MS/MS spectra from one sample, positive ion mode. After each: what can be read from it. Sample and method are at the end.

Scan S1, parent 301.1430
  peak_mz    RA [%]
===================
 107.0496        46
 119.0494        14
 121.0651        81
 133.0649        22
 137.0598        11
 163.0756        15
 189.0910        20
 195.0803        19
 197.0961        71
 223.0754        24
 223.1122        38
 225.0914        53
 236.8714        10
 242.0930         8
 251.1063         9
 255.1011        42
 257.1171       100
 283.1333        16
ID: The ion is C18H21O4+. Confidence 1.00. RT 573 s.
Annotated peaks: 107.0496 = C7H7O+ (loss of C11H14O3) | 119.0494 = C8H7O+ (loss of C10H14O3) | 121.0651 = C8H9O+ (loss of C10H12O3) | 133.0649 = C9H9O+ (loss of C9H12O3) | 137.0598 = C8H9O2+ (loss of C10H12O2) | 163.0756 = C10H11O2+ (loss of C8H10O2) | 189.0910 = C12H13O2+ (loss of C6H8O2) | 195.0803 = C14H11O+ (loss of C4H10O3) | 197.0961 = C14H13O+ (loss of C4H8O3) | 223.0754 = C15H11O2+ (loss of C3H10O2) | 223.1122 = C16H15O+ (loss of C2H6O3) | 225.0914 = C15H13O2+ (loss of C3H8O2) | 257.1171 = C16H17O3+ (loss of C2H4O) | 283.1333 = C18H19O3+ (loss of H2O)

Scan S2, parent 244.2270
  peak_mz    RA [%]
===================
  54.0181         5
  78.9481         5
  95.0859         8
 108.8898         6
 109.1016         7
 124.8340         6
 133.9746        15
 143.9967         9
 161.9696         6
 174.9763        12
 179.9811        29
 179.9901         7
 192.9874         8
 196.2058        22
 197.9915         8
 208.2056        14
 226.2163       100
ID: The ion is C14H30NO2+. Confidence 0.96. RT 579 s.
Annotated peaks: 95.0859 = C7H11+ (loss of C7H19NO2) | 109.1016 = C8H13+ (loss of C6H17NO2) | 196.2058 = C13H26N+ (loss of CH4O2) | 208.2056 = C14H26N+ (loss of 2 H2O) | 226.2163 = C14H28NO+ (loss of H2O)

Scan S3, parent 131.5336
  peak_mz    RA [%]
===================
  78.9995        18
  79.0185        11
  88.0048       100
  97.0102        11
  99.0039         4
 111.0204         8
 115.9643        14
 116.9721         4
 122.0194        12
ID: No annotation. RT 557 s.

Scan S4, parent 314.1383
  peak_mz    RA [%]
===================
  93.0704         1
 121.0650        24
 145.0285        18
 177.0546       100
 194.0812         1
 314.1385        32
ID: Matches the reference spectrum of feruloyltyramine. Formula C18H19NO4, ion [M+H]+, structure C(CNC(=O)C=Cc1ccc(O)c(OC)c1)c1ccc(O)cc1. Class: Phenols. RT 592 s.
Annotated peaks: 93.0704 = C7H9+ | 121.0650 = C8H9O+ from *CCc1ccc(O)cc1 | 145.0285 = C9H5O2+ (loss of C9H15NO2) | 177.0546 = C10H9O3+ feruloyl acylium | 194.0812 = C10H12NO3+ from *NC(=O)C=Cc1ccc(O)c(OC)c1 | 314.1385 = C18H20NO4+ precursor

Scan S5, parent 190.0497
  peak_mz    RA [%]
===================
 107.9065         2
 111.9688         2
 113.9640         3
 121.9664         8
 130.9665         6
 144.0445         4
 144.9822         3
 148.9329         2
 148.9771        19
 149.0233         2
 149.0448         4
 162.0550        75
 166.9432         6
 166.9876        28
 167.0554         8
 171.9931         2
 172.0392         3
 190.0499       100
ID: C10H8NO3+; most likely C10H7NO3 as [M+H]+. No structure assigned. Confidence 0.96. RT 581 s.
Chance of each structure for C10H7NO3 [M+H]+: Kynurenic acid, O=C(O)c1cc(=O)c2ccccc2[nH]1: 36% | 8-hydroxy-2-quinolinecarboxylic acid, O=C(O)c1ccc2cccc(O)c2n1: 21% | none of these: 43%
Annotated peaks: 144.0445 = C9H6NO+ (loss of CH2O2) | 162.0550 = C9H8NO2+ (loss of CO) | 190.0499 = C10H8NO3+ precursor

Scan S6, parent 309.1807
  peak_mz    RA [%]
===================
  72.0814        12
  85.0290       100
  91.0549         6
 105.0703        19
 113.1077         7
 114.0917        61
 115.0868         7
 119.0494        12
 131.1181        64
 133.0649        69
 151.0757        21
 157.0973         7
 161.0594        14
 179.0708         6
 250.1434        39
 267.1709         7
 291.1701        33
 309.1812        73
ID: C16H25N2O4+; most likely C16H24N2O4 as [M+H]+. No structure assigned. Confidence 0.71. RT 538 s.
Annotated peaks: 72.0814 = C4H10N+ | 85.0290 = C4H5O2+ | 91.0549 = C7H7+ | 105.0703 = C8H9+ | 113.1077 = C6H13N2+ (loss of C10H12O4) | 114.0917 = C6H12NO+ (loss of C10H13NO3) | 115.0868 = C5H11N2O+ (loss of C11H14O3) | 119.0494 = C8H7O+ (loss of C8H18N2O3) | 131.1181 = C6H15N2O+ (loss of C10H10O3) | 133.0649 = C9H9O+ (loss of C7H16N2O3) | 151.0757 = C9H11O2+ (loss of C7H14N2O2) | 157.0973 = C7H13N2O2+ (loss of C9H12O2) | 161.0594 = C10H9O2+ (loss of C6H16N2O2) | 179.0708 = C10H11O3+ (loss of C6H14N2O) | 267.1709 = C14H23N2O3+ (loss of C2H2O) | 309.1812 = C16H25N2O4+ precursor

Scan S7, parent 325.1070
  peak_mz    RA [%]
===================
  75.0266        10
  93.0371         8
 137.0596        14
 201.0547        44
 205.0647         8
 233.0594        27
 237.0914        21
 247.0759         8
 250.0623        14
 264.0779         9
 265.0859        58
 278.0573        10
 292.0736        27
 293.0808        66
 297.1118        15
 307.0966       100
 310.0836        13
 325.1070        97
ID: The ion is C19H17O5+. Confidence 1.00. RT 593 s.
Annotated peaks: 137.0596 = C8H9O2+ (loss of C11H8O3) | 201.0547 = C12H9O3+ (loss of C7H8O2) | 205.0647 = C15H9O+ (loss of C4H8O4) | 233.0594 = C16H9O2+ (loss of C3H8O3) | 237.0914 = C16H13O2+ (loss of C3H4O3) | 247.0759 = C17H11O2+ (loss of C2H6O3) | 250.0623 = C16H10O3+• | 265.0859 = C17H13O3+ (loss of C2H4O2) | 278.0573 = C17H10O4+• | 292.0736 = C18H12O4+• | 293.0808 = C18H13O4+ (loss of CH4O) | 307.0966 = C19H15O4+ (loss of H2O) | 310.0836 = C18H14O5+• | 325.1070 = C19H17O5+ precursor

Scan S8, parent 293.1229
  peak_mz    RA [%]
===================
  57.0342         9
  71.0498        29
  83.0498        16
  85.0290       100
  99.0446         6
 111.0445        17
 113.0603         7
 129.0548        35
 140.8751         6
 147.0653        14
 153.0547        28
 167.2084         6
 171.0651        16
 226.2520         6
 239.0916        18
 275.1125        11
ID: The ion is C12H21O8+. Confidence 1.00. RT 590 s.
Annotated peaks: 57.0342 = C3H5O+ | 71.0498 = C4H7O+ | 83.0498 = C5H7O+ | 85.0290 = C4H5O2+ | 99.0446 = C5H7O2+ (loss of C7H14O6) | 111.0445 = C6H7O2+ (loss of C6H14O6) | 113.0603 = C6H9O2+ (loss of C6H12O6) | 129.0548 = C6H9O3+ (loss of C6H12O5) | 147.0653 = C6H11O4+ (loss of C6H10O4) | 153.0547 = C8H9O3+ (loss of C4H12O5) | 171.0651 = C8H11O4+ (loss of C4H10O4) | 239.0916 = C12H15O5+ (loss of 3 H2O) | 275.1125 = C12H19O7+ (loss of H2O)

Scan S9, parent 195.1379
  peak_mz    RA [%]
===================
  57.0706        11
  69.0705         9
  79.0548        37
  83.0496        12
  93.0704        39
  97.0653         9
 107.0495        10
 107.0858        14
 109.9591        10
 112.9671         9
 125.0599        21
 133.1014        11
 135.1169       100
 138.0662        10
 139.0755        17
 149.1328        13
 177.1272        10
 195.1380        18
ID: The ion is C12H19O2+. Confidence 1.00. RT 543 s.
Annotated peaks: 57.0706 = C4H9+ (loss of C8H10O2) | 69.0705 = C5H9+ (loss of C7H10O2) | 79.0548 = C6H7+ (loss of C6H12O2) | 83.0496 = C5H7O+ (loss of C7H12O) | 93.0704 = C7H9+ (loss of C5H10O2) | 97.0653 = C6H9O+ (loss of C6H10O) | 107.0495 = C7H7O+ (loss of C5H12O) | 107.0858 = C8H11+ (loss of C4H8O2) | 125.0599 = C7H9O2+ (loss of C5H10) | 133.1014 = C10H13+ (loss of C2H6O2) | 135.1169 = C10H15+ (loss of C2H4O2) | 139.0755 = C8H11O2+ (loss of C4H8) | 149.1328 = C11H17+ (loss of CH2O2) | 177.1272 = C12H17O+ (loss of H2O) | 195.1380 = C12H19O2+ precursor

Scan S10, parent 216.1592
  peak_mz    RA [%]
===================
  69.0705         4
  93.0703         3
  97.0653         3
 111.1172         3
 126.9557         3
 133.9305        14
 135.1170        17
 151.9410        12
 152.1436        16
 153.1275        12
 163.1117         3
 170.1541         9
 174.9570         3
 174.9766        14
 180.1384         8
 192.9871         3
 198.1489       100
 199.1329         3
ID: C11H22NO3+; most likely C11H21NO3 as [M+H]+. No structure assigned. Confidence 0.93. RT 584 s.
Chance of each structure for C11H21NO3 [M+H]+: 11-amino-11-oxoundecanoic acid, NC(=O)CCCCCCCCCC(=O)O (in silico): 12% | none of these: 88%
Annotated peaks: 69.0705 = C5H9+ (loss of C6H13NO3) | 135.1170 = C10H15+ (loss of CH7NO3) | 152.1436 = C10H18N+ (loss of CH2O2 + H2O) | 153.1275 = C10H17O+ (loss of CH5NO2) | 170.1541 = C10H20NO+ (loss of CH2O2) | 180.1384 = C11H18NO+ (loss of 2 H2O) | 198.1489 = C11H20NO2+ (loss of H2O)

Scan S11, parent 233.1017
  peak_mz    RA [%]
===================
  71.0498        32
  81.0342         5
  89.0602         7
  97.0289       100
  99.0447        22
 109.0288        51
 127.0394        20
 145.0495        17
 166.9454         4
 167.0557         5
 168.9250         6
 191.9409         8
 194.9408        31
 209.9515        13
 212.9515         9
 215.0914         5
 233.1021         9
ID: The ion is C10H17O6+. Confidence 0.98. RT 575 s.
Annotated peaks: 71.0498 = C4H7O+ (loss of C6H10O5) | 81.0342 = C5H5O+ (loss of C5H12O5) | 89.0602 = C4H9O2+ (loss of C6H8O4) | 97.0289 = C5H5O2+ (loss of C5H12O4) | 99.0447 = C5H7O2+ (loss of C5H10O4) | 109.0288 = C6H5O2+ (loss of C4H12O4) | 127.0394 = C6H7O3+ (loss of C4H10O3) | 145.0495 = C6H9O4+ (loss of C4H8O2) | 167.0557 = C5H11O6+ (loss of C5H6) | 215.0914 = C10H15O5+ (loss of H2O) | 233.1021 = C10H17O6+ precursor

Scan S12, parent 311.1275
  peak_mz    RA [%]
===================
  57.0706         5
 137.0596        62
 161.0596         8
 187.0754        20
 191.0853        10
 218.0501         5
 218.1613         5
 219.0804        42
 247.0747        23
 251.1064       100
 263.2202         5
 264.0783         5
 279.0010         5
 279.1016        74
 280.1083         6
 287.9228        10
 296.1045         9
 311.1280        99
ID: The ion is C19H19O4+. Confidence 0.99. RT 582 s.
Chance of each structure for C19H20O5 [M+H-H2O]+: COc1cc(C2COc3c(OC)cc(C=CCO)cc32)ccc1O: 8% | COc1cc(C2Oc3ccc(C=CCO)cc3C2OC)ccc1O: 3% | none of these: 89%
Annotated peaks: 57.0706 = C4H9+ | 137.0596 = C8H9O2+ (loss of C11H10O2) | 161.0596 = C10H9O2+ (loss of C9H10O2) | 187.0754 = C12H11O2+ (loss of C7H8O2) | 191.0853 = C15H11+ (loss of C4H8O4) | 219.0804 = C16H11O+ (loss of C3H8O3) | 251.1064 = C17H15O2+ (loss of C2H4O2) | 279.1016 = C18H15O3+ (loss of CH4O) | 311.1280 = C19H19O4+ precursor

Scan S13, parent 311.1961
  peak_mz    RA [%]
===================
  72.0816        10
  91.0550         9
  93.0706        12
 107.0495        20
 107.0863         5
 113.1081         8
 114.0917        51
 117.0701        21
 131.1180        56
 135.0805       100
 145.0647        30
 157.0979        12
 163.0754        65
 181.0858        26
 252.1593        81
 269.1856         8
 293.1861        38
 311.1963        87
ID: C16H27N2O4+; most likely C16H26N2O4 as [M+H]+. No structure assigned. Confidence 0.82. RT 549 s.
Annotated peaks: 72.0816 = C4H10N+ | 91.0550 = C7H7+ | 93.0706 = C7H9+ | 107.0495 = C7H7O+ | 107.0863 = C8H11+ | 113.1081 = C6H13N2+ (loss of C10H14O4) | 114.0917 = C6H12NO+ (loss of C10H15NO3) | 117.0701 = C9H9+ (loss of C7H18N2O4) | 131.1180 = C6H15N2O+ (loss of C10H12O3) | 135.0805 = C9H11O+ (loss of C7H16N2O3) | 145.0647 = C10H9O+ (loss of C6H18N2O3) | 157.0979 = C7H13N2O2+ (loss of C9H14O2) | 163.0754 = C10H11O2+ (loss of C6H16N2O2) | 181.0858 = C10H13O3+ (loss of C6H14N2O) | 252.1593 = C14H22NO3+ (loss of C2H5NO) | 293.1861 = C16H25N2O3+ (loss of H2O) | 311.1963 = C16H27N2O4+ precursor

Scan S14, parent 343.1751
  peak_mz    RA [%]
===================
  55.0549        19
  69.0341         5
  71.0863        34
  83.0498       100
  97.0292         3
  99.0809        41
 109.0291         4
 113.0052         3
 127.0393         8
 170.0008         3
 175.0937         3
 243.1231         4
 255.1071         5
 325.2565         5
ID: Tentative composition C17H27O7+. Confidence 0.86. RT 612 s.
Annotated peaks: 55.0549 = C4H7+ | 69.0341 = C4H5O+ | 71.0863 = C5H11+ | 83.0498 = C5H7O+ | 99.0809 = C6H11O+ | 109.0291 = C6H5O2+ | 127.0393 = C6H7O3+

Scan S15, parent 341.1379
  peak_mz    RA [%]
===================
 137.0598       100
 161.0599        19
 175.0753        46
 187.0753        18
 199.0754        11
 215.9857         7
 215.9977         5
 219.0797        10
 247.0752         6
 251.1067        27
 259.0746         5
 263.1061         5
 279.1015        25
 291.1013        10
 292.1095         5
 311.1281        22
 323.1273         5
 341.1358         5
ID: The ion is C20H21O5+. Confidence 1.00. RT 582 s.
Annotated peaks: 137.0598 = C8H9O2+ | 161.0599 = C10H9O2+ (loss of C10H12O3) | 175.0753 = C11H11O2+ (loss of C9H10O3) | 187.0753 = C12H11O2+ (loss of C8H10O3) | 199.0754 = C13H11O2+ (loss of C7H10O3) | 247.0752 = C17H11O2+ (loss of C3H10O3) | 251.1067 = C17H15O2+ (loss of C3H6O3) | 279.1015 = C18H15O3+ (loss of C2H6O2) | 311.1281 = C19H19O4+ (loss of CH2O) | 341.1358 = C20H21O5+ precursor

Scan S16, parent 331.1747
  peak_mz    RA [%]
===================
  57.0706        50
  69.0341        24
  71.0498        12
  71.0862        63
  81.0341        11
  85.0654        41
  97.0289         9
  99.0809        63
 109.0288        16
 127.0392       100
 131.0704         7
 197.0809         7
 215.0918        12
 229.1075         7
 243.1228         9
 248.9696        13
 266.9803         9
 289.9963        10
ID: The ion is C16H27O7+. Confidence 1.00. RT 608 s.
Annotated peaks: 57.0706 = C4H9+ | 69.0341 = C4H5O+ | 71.0498 = C4H7O+ | 71.0862 = C5H11+ | 81.0341 = C5H5O+ | 85.0654 = C5H9O+ | 97.0289 = C5H5O2+ | 99.0809 = C6H11O+ | 109.0288 = C6H5O2+ | 127.0392 = C6H7O3+ | 131.0704 = C6H11O3+ | 197.0809 = C10H13O4+ (loss of C6H14O3) | 215.0918 = C10H15O5+ (loss of C6H12O2) | 229.1075 = C11H17O5+ (loss of C5H10O2) | 243.1228 = C12H19O5+ (loss of C4H8O2)

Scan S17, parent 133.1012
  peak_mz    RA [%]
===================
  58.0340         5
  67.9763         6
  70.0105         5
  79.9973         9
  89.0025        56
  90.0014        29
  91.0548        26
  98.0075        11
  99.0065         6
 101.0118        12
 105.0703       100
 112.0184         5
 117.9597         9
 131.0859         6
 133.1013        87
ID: The ion is C10H13+. Confidence 1.00. RT 569 s.
Annotated peaks: 91.0548 = C7H7+ (loss of C3H6) | 105.0703 = C8H9+ (loss of C2H4) | 133.1013 = C10H13+ precursor

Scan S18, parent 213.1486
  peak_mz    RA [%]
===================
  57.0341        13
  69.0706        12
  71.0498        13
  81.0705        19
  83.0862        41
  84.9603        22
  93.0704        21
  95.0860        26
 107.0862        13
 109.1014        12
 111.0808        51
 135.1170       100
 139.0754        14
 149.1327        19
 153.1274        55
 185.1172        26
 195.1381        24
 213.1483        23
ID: The ion is C12H21O3+. Confidence 1.00. RT 555 s.
Chance of each structure for C12H20O3 [M+H]+: Dihydrojasmonic Acid, CCCCCC1C(=O)CCC1CC(=O)O: 15% | none of these: 85%
Annotated peaks: 57.0341 = C3H5O+ (loss of C9H16O2) | 69.0706 = C5H9+ (loss of C7H12O3) | 71.0498 = C4H7O+ (loss of C8H14O2) | 81.0705 = C6H9+ (loss of C6H12O3) | 83.0862 = C6H11+ (loss of C6H10O3) | 93.0704 = C7H9+ (loss of C5H12O3) | 95.0860 = C7H11+ (loss of C5H10O3) | 107.0862 = C8H11+ (loss of C4H10O3) | 109.1014 = C8H13+ (loss of C4H8O3) | 111.0808 = C7H11O+ (loss of C5H10O2) | 135.1170 = C10H15+ (loss of C2H6O3) | 139.0754 = C8H11O2+ (loss of C4H10O) | 149.1327 = C11H17+ (loss of CH2O2 + H2O) | 153.1274 = C10H17O+ (loss of C2H4O2) | 185.1172 = C10H17O3+ (loss of C2H4) | 195.1381 = C12H19O2+ (loss of H2O) | 213.1483 = C12H21O3+ precursor

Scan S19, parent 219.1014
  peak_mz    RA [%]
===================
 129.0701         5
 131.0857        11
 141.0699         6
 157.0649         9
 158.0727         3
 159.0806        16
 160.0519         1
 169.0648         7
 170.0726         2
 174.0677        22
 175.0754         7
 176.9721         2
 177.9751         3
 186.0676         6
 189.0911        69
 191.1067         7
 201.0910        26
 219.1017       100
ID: The ion is C13H15O3+. Confidence 1.00. RT 571 s.
Annotated peaks: 129.0701 = C10H9+ (loss of C3H6O3) | 131.0857 = C10H11+ (loss of C3H4O3) | 141.0699 = C11H9+ (loss of C2H6O3) | 157.0649 = C11H9O+ (loss of C2H6O2) | 159.0806 = C11H11O+ (loss of C2H4O2) | 169.0648 = C12H9O+ (loss of CH6O2) | 174.0677 = C11H10O2+• | 175.0754 = C11H11O2+ (loss of C2H4O) | 189.0911 = C12H13O2+ (loss of CH2O) | 191.1067 = C12H15O2+ (loss of CO) | 201.0910 = C13H13O2+ (loss of H2O) | 219.1017 = C13H15O3+ precursor

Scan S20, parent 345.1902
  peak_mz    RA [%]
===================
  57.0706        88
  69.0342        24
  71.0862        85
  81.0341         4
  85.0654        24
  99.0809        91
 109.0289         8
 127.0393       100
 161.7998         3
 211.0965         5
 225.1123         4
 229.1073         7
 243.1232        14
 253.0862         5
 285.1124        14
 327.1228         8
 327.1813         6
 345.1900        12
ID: The ion is C17H29O7+. Confidence 0.96. RT 577 s.
Annotated peaks: 57.0706 = C4H9+ | 69.0342 = C4H5O+ | 71.0862 = C5H11+ | 81.0341 = C5H5O+ | 85.0654 = C5H9O+ | 99.0809 = C6H11O+ | 109.0289 = C6H5O2+ | 127.0393 = C6H7O3+ | 211.0965 = C11H15O4+ (loss of C6H14O3) | 225.1123 = C12H17O4+ (loss of C5H12O3) | 229.1073 = C11H17O5+ (loss of C6H12O2) | 243.1232 = C12H19O5+ (loss of C5H10O2) | 327.1813 = C17H27O6+ (loss of H2O) | 345.1900 = C17H29O7+ precursor

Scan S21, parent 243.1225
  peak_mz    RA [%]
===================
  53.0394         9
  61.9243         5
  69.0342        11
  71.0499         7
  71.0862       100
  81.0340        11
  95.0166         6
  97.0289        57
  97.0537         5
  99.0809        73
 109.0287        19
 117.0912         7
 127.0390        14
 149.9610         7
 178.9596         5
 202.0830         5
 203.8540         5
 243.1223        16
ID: The ion is C12H19O5+. Confidence 1.00. RT 596 s.
Annotated peaks: 53.0394 = C4H5+ (loss of C8H14O5) | 69.0342 = C4H5O+ (loss of C8H14O4) | 71.0499 = C4H7O+ (loss of C8H12O4) | 71.0862 = C5H11+ (loss of C7H8O5) | 81.0340 = C5H5O+ (loss of C7H14O4) | 97.0289 = C5H5O2+ (loss of C7H14O3) | 99.0809 = C6H11O+ (loss of C6H8O4) | 109.0287 = C6H5O2+ (loss of C6H14O3) | 117.0912 = C6H13O2+ (loss of C6H6O3) | 127.0390 = C6H7O3+ (loss of C6H12O2) | 243.1223 = C12H19O5+ precursor

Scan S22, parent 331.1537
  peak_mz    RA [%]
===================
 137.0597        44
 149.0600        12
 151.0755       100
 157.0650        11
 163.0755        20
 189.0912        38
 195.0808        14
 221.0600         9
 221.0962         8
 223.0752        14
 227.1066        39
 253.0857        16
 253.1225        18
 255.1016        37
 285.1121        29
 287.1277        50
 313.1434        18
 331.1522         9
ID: The ion is C19H23O5+. Confidence 1.00. RT 580 s.
Annotated peaks: 137.0597 = C8H9O2+ (loss of C11H14O3) | 149.0600 = C9H9O2+ (loss of C10H14O3) | 151.0755 = C9H11O2+ (loss of C10H12O3) | 157.0650 = C11H9O+ (loss of C8H14O4) | 163.0755 = C10H11O2+ (loss of C9H12O3) | 189.0912 = C12H13O2+ (loss of C7H10O3) | 195.0808 = C14H11O+ (loss of C5H12O4) | 221.0962 = C16H13O+ (loss of C3H10O4) | 227.1066 = C15H15O2+ (loss of C4H8O3) | 253.0857 = C16H13O3+ (loss of C3H10O2) | 253.1225 = C17H17O2+ (loss of C2H6O3) | 255.1016 = C16H15O3+ (loss of C3H8O2) | 285.1121 = C17H17O4+ (loss of C2H6O) | 287.1277 = C17H19O4+ (loss of C2H4O) | 313.1434 = C19H21O4+ (loss of H2O) | 331.1522 = C19H23O5+ precursor

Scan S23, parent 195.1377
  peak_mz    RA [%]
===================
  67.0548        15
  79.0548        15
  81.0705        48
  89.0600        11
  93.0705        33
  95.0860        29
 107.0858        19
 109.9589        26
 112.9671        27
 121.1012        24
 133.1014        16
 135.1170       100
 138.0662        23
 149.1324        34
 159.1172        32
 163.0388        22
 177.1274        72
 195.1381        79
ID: The ion is C12H19O2+. Likely class: Lactones. Confidence 1.00. RT 567 s.
Annotated peaks: 67.0548 = C5H7+ (loss of C7H12O2) | 79.0548 = C6H7+ (loss of C6H12O2) | 81.0705 = C6H9+ (loss of C6H10O2) | 93.0705 = C7H9+ (loss of C5H10O2) | 95.0860 = C7H11+ (loss of C5H8O2) | 107.0858 = C8H11+ (loss of C4H8O2) | 121.1012 = C9H13+ (loss of C3H6O2) | 133.1014 = C10H13+ (loss of C2H6O2) | 135.1170 = C10H15+ (loss of C2H4O2) | 149.1324 = C11H17+ (loss of CH2O2) | 159.1172 = C12H15+ (loss of 2 H2O) | 177.1274 = C12H17O+ (loss of H2O) | 195.1381 = C12H19O2+ precursor

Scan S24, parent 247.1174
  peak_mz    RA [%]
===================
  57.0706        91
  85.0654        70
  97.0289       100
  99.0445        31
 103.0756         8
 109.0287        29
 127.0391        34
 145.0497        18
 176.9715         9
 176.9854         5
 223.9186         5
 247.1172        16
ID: The ion is C11H19O6+. Confidence 1.00. RT 608 s.
Annotated peaks: 57.0706 = C4H9+ (loss of C7H10O6) | 85.0654 = C5H9O+ (loss of C6H10O5) | 97.0289 = C5H5O2+ (loss of C6H14O4) | 99.0445 = C5H7O2+ (loss of C6H12O4) | 103.0756 = C5H11O2+ (loss of C6H8O4) | 109.0287 = C6H5O2+ (loss of C5H14O4) | 127.0391 = C6H7O3+ (loss of C5H12O3) | 145.0497 = C6H9O4+ (loss of C5H10O2) | 247.1172 = C11H19O6+ precursor

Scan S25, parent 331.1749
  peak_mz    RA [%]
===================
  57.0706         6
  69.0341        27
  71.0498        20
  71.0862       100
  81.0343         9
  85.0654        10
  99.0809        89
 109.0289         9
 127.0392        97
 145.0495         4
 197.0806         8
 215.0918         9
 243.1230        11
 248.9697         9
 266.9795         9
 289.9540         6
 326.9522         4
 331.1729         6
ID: The ion is C16H27O7+. Confidence 1.00. RT 552 s.
Annotated peaks: 57.0706 = C4H9+ | 69.0341 = C4H5O+ | 71.0498 = C4H7O+ | 71.0862 = C5H11+ | 81.0343 = C5H5O+ | 85.0654 = C5H9O+ | 99.0809 = C6H11O+ | 109.0289 = C6H5O2+ | 127.0392 = C6H7O3+ | 145.0495 = C6H9O4+ (loss of C10H18O3) | 197.0806 = C10H13O4+ (loss of C6H14O3) | 215.0918 = C10H15O5+ (loss of C6H12O2) | 243.1230 = C12H19O5+ (loss of C4H8O2) | 331.1729 = C16H27O7+ precursor

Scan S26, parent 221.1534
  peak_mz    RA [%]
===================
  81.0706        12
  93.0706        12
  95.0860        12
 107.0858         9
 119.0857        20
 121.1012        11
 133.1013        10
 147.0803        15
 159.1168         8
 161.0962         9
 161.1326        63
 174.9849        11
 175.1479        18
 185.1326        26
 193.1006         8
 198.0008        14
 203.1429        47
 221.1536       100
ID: The ion is C14H21O2+. Confidence 1.00. RT 621 s.
Annotated peaks: 81.0706 = C6H9+ (loss of C8H12O2) | 93.0706 = C7H9+ (loss of C7H12O2) | 95.0860 = C7H11+ (loss of C7H10O2) | 107.0858 = C8H11+ (loss of C6H10O2) | 119.0857 = C9H11+ (loss of C5H10O2) | 121.1012 = C9H13+ (loss of C5H8O2) | 133.1013 = C10H13+ (loss of C4H8O2) | 147.0803 = C10H11O+ (loss of C4H10O) | 159.1168 = C12H15+ (loss of C2H6O2) | 161.0962 = C11H13O+ (loss of C3H8O) | 161.1326 = C12H17+ (loss of C2H4O2) | 175.1479 = C13H19+ (loss of CH2O2) | 185.1326 = C14H17+ (loss of 2 H2O) | 203.1429 = C14H19O+ (loss of H2O) | 221.1536 = C14H21O2+ precursor

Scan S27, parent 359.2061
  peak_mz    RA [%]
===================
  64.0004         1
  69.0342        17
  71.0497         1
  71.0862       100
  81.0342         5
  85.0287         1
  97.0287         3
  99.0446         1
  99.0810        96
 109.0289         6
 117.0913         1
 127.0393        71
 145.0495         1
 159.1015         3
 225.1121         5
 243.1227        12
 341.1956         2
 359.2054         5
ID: The ion is C18H31O7+. Confidence 0.99. RT 610 s.
Annotated peaks: 69.0342 = C4H5O+ | 71.0862 = C5H11+ | 81.0342 = C5H5O+ | 99.0810 = C6H11O+ | 109.0289 = C6H5O2+ | 127.0393 = C6H7O3+ | 225.1121 = C12H17O4+ (loss of C6H14O3) | 243.1227 = C12H19O5+ (loss of C6H12O2) | 359.2054 = C18H31O7+ precursor

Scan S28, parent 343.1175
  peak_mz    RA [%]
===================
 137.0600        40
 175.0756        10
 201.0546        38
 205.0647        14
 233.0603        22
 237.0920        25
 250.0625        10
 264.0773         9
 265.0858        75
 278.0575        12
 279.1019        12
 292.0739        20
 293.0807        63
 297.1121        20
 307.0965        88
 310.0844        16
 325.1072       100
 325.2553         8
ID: The ion is C19H19O6+. Confidence 1.00. RT 593 s.
Annotated peaks: 137.0600 = C8H9O2+ | 175.0756 = C11H11O2+ (loss of C8H8O4) | 201.0546 = C12H9O3+ (loss of C7H10O3) | 205.0647 = C15H9O+ (loss of C4H10O5) | 233.0603 = C16H9O2+ (loss of C3H10O4) | 237.0920 = C16H13O2+ (loss of C3H6O4) | 265.0858 = C17H13O3+ (loss of C2H6O3) | 278.0575 = C17H10O4+• | 279.1019 = C18H15O3+ (loss of CH2O2 + H2O) | 292.0739 = C18H12O4+• | 293.0807 = C18H13O4+ (loss of CH6O2) | 297.1121 = C18H17O4+ (loss of CH2O2) | 307.0965 = C19H15O4+ (loss of 2 H2O) | 310.0844 = C18H14O5+• | 325.1072 = C19H17O5+ (loss of H2O)

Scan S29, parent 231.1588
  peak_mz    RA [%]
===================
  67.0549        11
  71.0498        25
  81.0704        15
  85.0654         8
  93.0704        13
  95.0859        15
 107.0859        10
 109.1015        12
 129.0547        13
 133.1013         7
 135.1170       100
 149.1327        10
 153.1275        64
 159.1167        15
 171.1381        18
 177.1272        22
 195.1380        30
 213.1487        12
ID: C12H23O4+; most likely C12H22O4 as [M+H]+. No structure assigned. Confidence 0.98. RT 567 s.
Annotated peaks: 67.0549 = C5H7+ (loss of C7H16O4) | 71.0498 = C4H7O+ (loss of C8H16O3) | 81.0704 = C6H9+ (loss of C6H14O4) | 85.0654 = C5H9O+ (loss of C7H14O3) | 93.0704 = C7H9+ (loss of C5H14O4) | 95.0859 = C7H11+ (loss of C5H12O4) | 107.0859 = C8H11+ (loss of C4H12O4) | 109.1015 = C8H13+ (loss of C4H10O4) | 129.0547 = C6H9O3+ (loss of C6H14O) | 133.1013 = C10H13+ (loss of C2H10O4) | 135.1170 = C10H15+ (loss of C2H8O4) | 149.1327 = C11H17+ (loss of CH6O4) | 153.1275 = C10H17O+ (loss of C2H6O3) | 159.1167 = C12H15+ (loss of H8O4) | 171.1381 = C10H19O2+ (loss of C2H4O2) | 177.1272 = C12H17O+ (loss of 3 H2O) | 195.1380 = C12H19O2+ (loss of 2 H2O) | 213.1487 = C12H21O3+ (loss of H2O)

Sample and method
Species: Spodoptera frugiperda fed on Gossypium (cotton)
Instrument: Q Exactive
Preparation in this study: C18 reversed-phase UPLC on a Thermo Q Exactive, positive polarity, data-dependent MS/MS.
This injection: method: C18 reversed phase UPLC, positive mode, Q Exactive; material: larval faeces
Title: Massive Cotton pos gutcontent faeces
